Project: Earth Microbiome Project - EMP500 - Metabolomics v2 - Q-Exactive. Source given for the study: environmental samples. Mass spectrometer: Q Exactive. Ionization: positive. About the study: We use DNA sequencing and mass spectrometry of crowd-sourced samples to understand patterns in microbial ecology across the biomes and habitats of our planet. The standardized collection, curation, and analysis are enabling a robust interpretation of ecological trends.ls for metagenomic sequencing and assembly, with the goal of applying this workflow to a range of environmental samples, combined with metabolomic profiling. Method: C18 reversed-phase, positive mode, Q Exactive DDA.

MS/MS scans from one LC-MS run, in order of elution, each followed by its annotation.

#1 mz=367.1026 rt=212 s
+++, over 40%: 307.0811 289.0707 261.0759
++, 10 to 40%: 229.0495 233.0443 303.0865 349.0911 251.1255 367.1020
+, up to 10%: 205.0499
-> C17H19O9+; most likely C17H18O9 as [M+H]+. No structure assigned.
Peaks: 367.1020 precursor; 349.0911 C17H17O8+ (loss of H2O); 307.0811 C15H15O7+ (loss of C2H4O2); 303.0865 C16H15O6+ (loss of CH2O2 + H2O); 289.0707 C15H13O6+ (loss of C2H6O3); 261.0759 C14H13O5+; 233.0443 C12H9O5+; 229.0495 C13H9O4+; 205.0499 C11H9O4+

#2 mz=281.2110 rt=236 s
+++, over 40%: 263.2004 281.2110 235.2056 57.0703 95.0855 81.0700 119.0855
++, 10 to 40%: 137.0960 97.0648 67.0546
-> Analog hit: Nephrosteranic acid | CCCCCCCCCCCC1OC(=O)C(C)C1C(=O)O | [M+H]+ | delta -18.0106 | -H2O. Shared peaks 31, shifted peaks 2. Ion formula C17H29O3+. The scaffold is a hypothesis.
Peaks: 281.2110 precursor; 263.2004 C17H27O2+ (loss of H2O); 235.2056 C16H27O+ (loss of CH2O2); 137.0960 C9H13O+; 119.0855 C9H11+; 97.0648 C6H9O+; 95.0855 C7H11+; 81.0700 C6H9+; 67.0546 C5H7+; 57.0703 C4H9+

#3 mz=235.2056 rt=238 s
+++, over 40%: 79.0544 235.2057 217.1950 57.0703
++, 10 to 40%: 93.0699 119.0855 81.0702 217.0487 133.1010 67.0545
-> Ion formula C16H27O+; adduct and structure open. May be an in-source fragment of 2.
Peaks: 235.2057 precursor; 217.1950 C16H25+ (loss of H2O); 119.0855 C9H11+; 93.0699 C7H9+; 81.0702 C6H9+; 79.0544 C6H7+; 67.0545 C5H7+; 57.0703 C4H9+

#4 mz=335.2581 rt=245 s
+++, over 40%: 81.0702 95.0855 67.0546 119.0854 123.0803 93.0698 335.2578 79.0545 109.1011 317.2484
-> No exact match. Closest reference: FA 18:3;O2 ([M+H-H2O]+ 293.2111), shifted by +42.0470 (+C3H6). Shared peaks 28, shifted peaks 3. That gives C21H35O3+. Treat the relationship as a lead only.
Peaks: 335.2578 precursor; 317.2484 C21H33O2+ (loss of H2O); 123.0803 C8H11O+; 119.0854 C9H11+; 109.1011 C8H13+; 95.0855 C7H11+; 93.0698 C7H9+; 81.0702 C6H9+; 79.0545 C6H7+; 67.0546 C5H7+

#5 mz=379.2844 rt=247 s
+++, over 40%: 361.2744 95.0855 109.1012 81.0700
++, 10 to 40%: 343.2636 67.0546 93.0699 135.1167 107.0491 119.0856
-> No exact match. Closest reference: FA 18:2;O3 ([M+H-H2O]+ 311.2217), shifted by +68.0626 (+C5H8). 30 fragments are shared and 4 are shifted. That gives C23H39O4+. The link is tentative.
Peaks: 361.2744 C23H37O3+ (loss of H2O); 343.2636 C23H35O2+ (loss of 2 H2O); 119.0856 C9H11+; 109.1012 C8H13+; 95.0855 C7H11+; 93.0699 C7H9+; 81.0700 C6H9+; 67.0546 C5H7+

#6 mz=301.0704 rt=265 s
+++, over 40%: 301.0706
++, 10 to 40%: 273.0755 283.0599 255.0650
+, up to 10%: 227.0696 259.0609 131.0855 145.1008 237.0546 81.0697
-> Ion formula C16H13O6+; adduct and structure open.
Peaks: 301.0706 precursor; 283.0599 C16H11O5+ (loss of H2O); 273.0755 C15H13O5+ (loss of CO); 259.0609 C14H11O5+ (loss of C2H2O); 255.0650 C15H11O4+ (loss of CH2O2); 237.0546 C15H9O3+ (loss of CH2O2 + H2O); 227.0696 C14H11O3+ (loss of C2H2O3)
